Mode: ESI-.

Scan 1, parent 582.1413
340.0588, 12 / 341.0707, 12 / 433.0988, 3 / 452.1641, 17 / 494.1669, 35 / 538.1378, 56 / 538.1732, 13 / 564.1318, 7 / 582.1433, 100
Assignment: Unassigned. RT = 6.6 min Collision energy 30.

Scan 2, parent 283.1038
59.0137, 16 C2H3O2- / 61.9881, 7 / 72.0083, 5 C2H2NO2- / 80.9692, 4 / 109.0168, 13 C5H3NO2-• / 113.0347, 15 C4H5N2O2- / 126.0418, 13 C2H8NO5- / 136.9898, 5 / 151.0500, 15 / 154.0171, 56 / 168.0788, 100 / 179.0908, 34 / 221.0586, 23 / 238.0334, 7 / 238.0497, 4 / 248.0526, 7
Assignment: Likely formula C11H16N4O5 ([M-H]-, ion C11H15N4O5-). RT = 6.5 min Collision energy 30.
Candidates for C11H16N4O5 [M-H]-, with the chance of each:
  Cn1cnc(CC(NC(=O)C(N)CC(=O)O)C(=O)O)c1 (in silico), p=11%
  Cn1cncc1CC(NC(=O)C(N)CC(=O)O)C(=O)O (in silico), p=4%
  something else, p=85%

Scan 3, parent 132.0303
41.9993, 6 CNO- (C3H6O3 lost) / 42.0359, 3 / 44.9987, 7 CHO2- (C3H5NO2 lost) / 71.0141, 55 C3H3O2- (CH3NO2 lost) / 72.0097, 11 C2H2NO2- (C2H4O2 lost) / 86.0266, 4 / 88.0402, 100 C3H6NO2- (CO2 lost) / 115.0025, 4 C4H3O4- (NH3 lost)
Assignment: Ion formula C4H6NO4-; adduct and structure open. RT = 6.5 min Collision energy 30.

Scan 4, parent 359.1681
58.0298, 11 C2H4NO- / 59.0145, 15 C2H3O2- / 98.0241, 6 C4H4NO2- / 114.0171, 7 / 131.0833, 49 C5H11N2O2- / 144.1089, 31 / 170.0950, 6 / 173.1069, 100 / 184.1063, 9 / 188.0977, 9 / 201.1340, 53 / 213.0996, 12 C8H13N4O3- / 226.1247, 15 / 230.1293, 18 C11H14N6-• / 243.1526, 82 / 268.1416, 11 C11H18N5O3- (C2H5NO3 lost) / 269.1352, 11 C10H17N6O3- (C3H6O3 lost) / 285.1732, 7 / 287.1351, 77 C11H19N4O5- (C2H4N2O lost) / 329.1436, 22 / 329.1643, 22 / 359.1666, 12 C13H23N6O6- precursor
Assignment: Likely formula C13H24N6O6 ([M-H]-, ion C13H23N6O6-). Likely class: Polypeptides. RT = 6.6 min Collision energy 30.

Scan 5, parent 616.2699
457.2000, 2 / 457.2268, 3 / 554.2369, 8 C31H32N5O5- (CH3FN2 lost) / 572.2307, 5 C31H31FN5O5- (CH4N2 lost) / 572.2516, 3 C31H33FN6O4-• / 572.2819, 1 C31H35FN7O3- (CO2 lost) / 572.3052, 3 / 598.2598, 4 C32H33FN7O4- (H2O lost) / 616.2694, 100 C32H35FN7O5- precursor
Assignment: Ion C32H35FN7O5-; neutral C32H36FN7O5, RDBE 18; structure open. RT = 6.5 min Collision energy 30.

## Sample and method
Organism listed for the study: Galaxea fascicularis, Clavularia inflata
MS platform: ABI Sciex 6600 TripleTOF
Study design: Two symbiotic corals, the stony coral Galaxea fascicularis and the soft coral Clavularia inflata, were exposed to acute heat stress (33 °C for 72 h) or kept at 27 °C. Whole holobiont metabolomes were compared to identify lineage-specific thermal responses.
Material: whole coral holobiont
Time: 72 h
Treatment: heat stress (33 °C)
Method: HILIC, negative mode
Title: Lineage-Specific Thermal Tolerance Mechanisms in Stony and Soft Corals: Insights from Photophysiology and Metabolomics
